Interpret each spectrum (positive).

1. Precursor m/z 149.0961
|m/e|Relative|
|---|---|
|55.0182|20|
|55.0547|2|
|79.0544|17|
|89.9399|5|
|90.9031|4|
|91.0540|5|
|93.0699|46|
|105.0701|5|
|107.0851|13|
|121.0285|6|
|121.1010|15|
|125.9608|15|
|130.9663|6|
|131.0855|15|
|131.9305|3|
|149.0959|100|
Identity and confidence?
The ion is C10H13O+. (p = 1.00). Observed at 176 s.
Peak formulas, by exact mass: 149.0959: precursor | 131.0855: C10H11+ loss of H2O | 121.1010: C9H13+ loss of CO | 107.0851: C8H11+ loss of C2H2O | 105.0701: C8H9+ loss of C2H4O | 93.0699: C7H9+ loss of C3H4O | 91.0540: C7H7+ loss of C3H6O | 79.0544: C6H7+ loss of C4H6O | 55.0547: C4H7+ loss of C6H6O | 55.0182: C3H3O+ loss of C7H10

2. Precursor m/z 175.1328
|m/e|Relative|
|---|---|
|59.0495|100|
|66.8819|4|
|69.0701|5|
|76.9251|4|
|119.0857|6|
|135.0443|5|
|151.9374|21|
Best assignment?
C9H19O3+; most likely C9H18O3 as [M+H]+. No structure assigned. (p = 0.97). Observed at 176 s.
Chance of each structure for C9H18O3 [M+H]+: 2,4,6-Triethyl-1,3,5-trioxane, CCC1OC(CC)OC(CC)O1: 36% | something else: 64%
Peak formulas, by exact mass: 69.0701: C5H9+ loss of C4H10O3 | 59.0495: C3H7O+ loss of C6H12O2

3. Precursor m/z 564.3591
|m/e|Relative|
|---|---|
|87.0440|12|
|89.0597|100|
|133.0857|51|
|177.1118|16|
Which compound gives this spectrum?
[M+NH4]+ of C24H50O13. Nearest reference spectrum dodecaethylene glycol, OCCOCCOCCOCCOCCOCCOCCOCCOCCOCCOCCOCCO; the fit is partial, so an isomer is as likely. Observed at 178 s.
Peak formulas, by exact mass: 177.1118: C8H17O4+ | 133.0857: C6H13O3+ | 89.0597: C4H9O2+ | 87.0440: C4H7O2+

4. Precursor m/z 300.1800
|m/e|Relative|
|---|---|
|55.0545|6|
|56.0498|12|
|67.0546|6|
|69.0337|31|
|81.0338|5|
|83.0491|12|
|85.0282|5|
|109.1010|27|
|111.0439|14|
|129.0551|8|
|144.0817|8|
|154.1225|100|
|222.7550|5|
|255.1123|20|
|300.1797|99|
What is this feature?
The ion is C15H26NO5+. (p = 1.00). Observed at 182 s.
Peak formulas, by exact mass: 300.1797: precursor | 154.1225: C9H16NO+ loss of C6H10O4 | 129.0551: C6H9O3+ loss of C9H17NO2 | 111.0439: C6H7O2+ loss of C9H19NO3 | 109.1010: C8H13+ loss of C7H13NO5 | 85.0282: C4H5O2+ | 83.0491: C5H7O+ | 81.0338: C5H5O+ | 69.0337: C4H5O+ | 67.0546: C5H7+ | 56.0498: C3H6N+ | 55.0545: C4H7+

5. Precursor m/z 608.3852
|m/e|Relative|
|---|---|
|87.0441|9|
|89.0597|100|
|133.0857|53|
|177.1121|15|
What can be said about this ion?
[M+NH4]+ of C26H54O14. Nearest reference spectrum HO-PEG13-OH, OCCOCCOCCOCCOCCOCCOCCOCCOCCOCCOCCOCCOCCO; the fit is partial, so an isomer is as likely. Observed at 182 s.
Peak formulas, by exact mass: 177.1121: C8H17O4+ | 133.0857: C6H13O3+ | 89.0597: C4H9O2+ | 87.0441: C4H7O2+

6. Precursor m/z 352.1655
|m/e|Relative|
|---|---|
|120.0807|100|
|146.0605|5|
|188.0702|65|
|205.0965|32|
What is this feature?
H-phe-trp-oh, NC(Cc1ccccc1)C(=O)NC(Cc1c[nH]c2ccccc12)C(=O)O or a close isomer (C20H21N3O3, [M+H]+). (p = 0.99). Observed at 183 s.
Chance of each structure for C20H21N3O3 [M+H]+: H-phe-trp-oh, NC(Cc1ccccc1)C(=O)NC(Cc1c[nH]c2ccccc12)C(=O)O: 99% | something else: 1%
Peak formulas, by exact mass: 205.0965: C11H13N2O2+ loss of C9H9NO | 188.0702: C11H10NO2+ loss of C9H12N2O | 146.0605: C9H8NO+ | 120.0807: C8H10N+

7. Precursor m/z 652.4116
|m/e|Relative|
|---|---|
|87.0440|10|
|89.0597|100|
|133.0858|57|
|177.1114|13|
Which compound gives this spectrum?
Formula C28H58O15, ion [M+NH4]+. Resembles HO-PEG14-OH (OCCOCCOCCOCCOCCOCCOCCOCCOCCOCCOCCOCCOCCOCCO) but not peak for peak; possibly an isomer. Observed at 187 s.
Peak formulas, by exact mass: 177.1114: C8H17O4+ | 133.0858: C6H13O3+ | 89.0597: C4H9O2+ | 87.0440: C4H7O2+

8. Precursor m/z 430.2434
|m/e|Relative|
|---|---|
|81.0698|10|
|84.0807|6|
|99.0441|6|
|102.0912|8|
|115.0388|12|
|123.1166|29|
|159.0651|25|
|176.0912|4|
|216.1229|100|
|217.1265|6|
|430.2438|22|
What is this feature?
The ion is C21H36NO8+. (p = 0.99). Observed at 187 s.
Peak formulas, by exact mass: 430.2438: precursor | 216.1229: C10H18NO4+ | 176.0912: C7H14NO4+ | 159.0651: C7H11O4+ | 123.1166: C9H15+ | 115.0388: C5H7O3+ | 102.0912: C5H12NO+ | 99.0441: C5H7O2+ | 84.0807: C5H10N+ | 81.0698: C6H9+

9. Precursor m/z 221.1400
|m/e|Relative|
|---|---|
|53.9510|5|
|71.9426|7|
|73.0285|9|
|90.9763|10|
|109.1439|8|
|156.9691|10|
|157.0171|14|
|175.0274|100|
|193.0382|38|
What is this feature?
Unassigned. Observed at 194 s.

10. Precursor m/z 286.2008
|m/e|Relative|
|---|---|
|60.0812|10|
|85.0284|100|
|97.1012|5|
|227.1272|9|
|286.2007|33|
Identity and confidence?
The ion is C15H28NO4+. (p = 1.00). Observed at 204 s.
Peak formulas, by exact mass: 286.2007: precursor | 227.1272: C12H19O4+ loss of C3H9N | 97.1012: C7H13+ loss of C8H15NO4 | 85.0284: C4H5O2+ | 60.0812: C3H10N+

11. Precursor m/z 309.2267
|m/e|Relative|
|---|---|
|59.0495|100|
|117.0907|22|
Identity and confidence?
C15H33O6+; most likely C15H32O6 as [M+H]+. No structure assigned. (p = 1.00). Observed at 206 s.
Chance of each structure for C15H32O6 [M+H]+: PPG (5), CC(O)COC(C)COC(C)COC(C)COC(C)CO: 28% | CC(O)COCC(C)OC(C)COCC(C)OC(C)CO: 8% | CC(O)COC(C)COCC(C)OCC(C)OCC(C)O: 4% | OCCCOCCCOCCCOCCCOCCCO: 3% | something else: 57%
Peak formulas, by exact mass: 117.0907: C6H13O2+ loss of C9H20O4 | 59.0495: C3H7O+

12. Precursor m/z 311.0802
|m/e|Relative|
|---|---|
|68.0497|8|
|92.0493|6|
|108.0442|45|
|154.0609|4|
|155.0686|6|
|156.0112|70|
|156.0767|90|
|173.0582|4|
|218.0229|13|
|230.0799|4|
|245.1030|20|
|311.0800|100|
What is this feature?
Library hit: Sulfadimethoxine; C12H14N4O4S; [M+H]+; COc1cc(NS(=O)(=O)c2ccc(N)cc2)nc(OC)n1. The spectrum does not separate it from Sulfadoxine (COc1ncnc(NS(=O)(=O)c2ccc(N)cc2)c1OC). Observed at 219 s.
Peak formulas, by exact mass: 311.0800: precursor | 245.1030: C12H13N4O2+ loss of H2O2S | 218.0229: C6H8N3O4S+ loss of C6H7N | 156.0767: C6H10N3O2+ loss of C6H5NO2S | 156.0112: C6H6NO2S+ loss of C6H9N3O2 | 154.0609: C6H8N3O2+ loss of C6H7NO2S | 108.0442: C6H6NO+ | 92.0493: C6H6N+

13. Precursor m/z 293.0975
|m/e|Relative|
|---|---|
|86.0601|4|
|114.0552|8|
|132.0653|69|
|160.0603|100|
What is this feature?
EDTA, O=C(O)CN(CCN(CC(=O)O)CC(=O)O)CC(=O)O; C10H16N2O8, [M+H]+. No standard was run. (p = 0.94). Observed at 222 s.
Chance of each structure for C10H16N2O8 [M+H]+: EDTA, O=C(O)CN(CCN(CC(=O)O)CC(=O)O)CC(=O)O: 94% | something else: 6%
Peak formulas, by exact mass: 160.0603: C6H10NO4+ (piece *CCN(CC(=O)O)CC(=O)O) | 132.0653: C5H10NO3+ loss of C5H7NO5 | 114.0552: C5H8NO2+ loss of C5H9NO6 | 86.0601: C4H8NO+

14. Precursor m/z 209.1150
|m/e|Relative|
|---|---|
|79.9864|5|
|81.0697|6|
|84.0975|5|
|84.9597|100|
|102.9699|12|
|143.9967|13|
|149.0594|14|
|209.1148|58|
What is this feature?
Unknown. Observed at 224 s.

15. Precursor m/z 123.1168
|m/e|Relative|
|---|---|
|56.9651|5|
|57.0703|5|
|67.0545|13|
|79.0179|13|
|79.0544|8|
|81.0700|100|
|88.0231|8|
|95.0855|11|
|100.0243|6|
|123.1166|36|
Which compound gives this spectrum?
The ion is C9H15+. (p = 1.00). Observed at 225 s.
Peak formulas, by exact mass: 123.1166: precursor | 95.0855: C7H11+ loss of C2H4 | 81.0700: C6H9+ loss of C3H6 | 79.0544: C6H7+ loss of C3H8 | 67.0545: C5H7+ loss of C4H8 | 57.0703: C4H9+ loss of C5H6

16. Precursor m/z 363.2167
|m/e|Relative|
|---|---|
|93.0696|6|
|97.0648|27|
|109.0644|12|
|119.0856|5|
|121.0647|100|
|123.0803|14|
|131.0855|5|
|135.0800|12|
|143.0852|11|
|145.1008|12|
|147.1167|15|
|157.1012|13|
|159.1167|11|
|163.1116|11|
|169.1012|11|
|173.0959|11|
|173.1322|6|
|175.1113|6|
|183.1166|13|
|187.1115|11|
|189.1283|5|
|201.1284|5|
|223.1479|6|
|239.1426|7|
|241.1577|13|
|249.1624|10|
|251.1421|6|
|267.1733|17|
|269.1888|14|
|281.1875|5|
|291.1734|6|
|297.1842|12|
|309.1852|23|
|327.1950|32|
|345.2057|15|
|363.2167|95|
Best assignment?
Putatively Hydrocortisone (C21H30O5, [M+H]+): CC12CCC(=O)C=C1CCC1C2C(O)CC2(C)C1CCC2(O)C(=O)CO. Observed at 231 s.
Peak formulas, by exact mass: 363.2167: precursor | 345.2057: C21H29O4+ loss of H2O | 327.1950: C21H27O3+ loss of 2 H2O | 309.1852: C21H25O2+ loss of 3 H2O | 297.1842: C20H25O2+ loss of CH6O3 | 291.1734: C21H23O+ loss of H8O4 | 269.1888: C19H25O+ loss of C2H6O4 | 267.1733: C19H23O+ loss of C2H8O4 | 251.1421: C18H19O+ loss of C3H12O4 | 241.1577: C17H21O+ loss of C4H10O4 | 187.1115: C13H15O+ loss of C8H16O4 | 183.1166: C14H15+ loss of C7H16O5 | 175.1113: C12H15O+ loss of C9H16O4 | 173.1322: C13H17+ loss of C8H14O5 | 173.0959: C12H13O+ loss of C9H18O4 | 169.1012: C13H13+ loss of C8H18O5 | 163.1116: C11H15O+ | 159.1167: C12H15+ | 157.1012: C12H13+ | 147.1167: C11H15+ | 145.1008: C11H13+ | 143.0852: C11H11+ | 135.0800: C9H11O+ | 131.0855: C10H11+ | 123.0803: C8H11O+ | 121.0647: C8H9O+ | 119.0856: C9H11+ | 109.0644: C7H9O+ | 97.0648: C6H9O+ | 93.0696: C7H9+

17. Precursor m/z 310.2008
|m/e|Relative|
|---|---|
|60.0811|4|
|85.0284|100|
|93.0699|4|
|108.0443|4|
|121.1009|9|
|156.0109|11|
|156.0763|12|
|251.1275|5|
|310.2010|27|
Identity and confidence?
Lipid: CAR 10:3 (C17H27NO4, [M+H]+). Observed at 232 s.
Peak formulas, by exact mass: 310.2010: precursor | 251.1275: C14H19O4+ loss of C3H9N | 121.1009: C9H13+ loss of C8H15NO4 | 108.0443: C6H6NO+ | 93.0699: C7H9+ | 85.0284: C4H5O2+ | 60.0811: C3H10N+

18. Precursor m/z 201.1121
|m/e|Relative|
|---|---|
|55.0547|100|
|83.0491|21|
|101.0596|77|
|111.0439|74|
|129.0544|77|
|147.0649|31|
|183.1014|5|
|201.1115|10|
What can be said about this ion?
The ion is C10H17O4+. (p = 1.00). Observed at 235 s.
Peak formulas, by exact mass: 201.1115: precursor | 183.1014: C10H15O3+ loss of H2O | 147.0649: C6H11O4+ loss of C4H6 | 129.0544: C6H9O3+ loss of C4H8O | 111.0439: C6H7O2+ loss of C4H10O2 | 101.0596: C5H9O2+ loss of C5H8O2 | 83.0491: C5H7O+ loss of C5H10O3 | 55.0547: C4H7+ loss of C6H10O4

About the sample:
Organism or sample type: Homo sapiens
Instrument: Q Exactive
Preparation in this study: Plasma extracted with methanol-water (4:1) with sulfa-drug internal standards; reverse-phase C18 LC-MS/MS on Q Exactive, positive electrospray.
Study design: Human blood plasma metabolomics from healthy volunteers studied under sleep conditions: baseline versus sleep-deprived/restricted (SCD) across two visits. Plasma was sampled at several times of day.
Time: Visit1
Material: blood plasma
Sampling clock time: 11:15
Method: C18 positive mode Q Exactive
Extract: methanol-water (4:1)
Clinical group: sleep deprivation
Data set: ONR Primary - Human-Plasma
MassIVE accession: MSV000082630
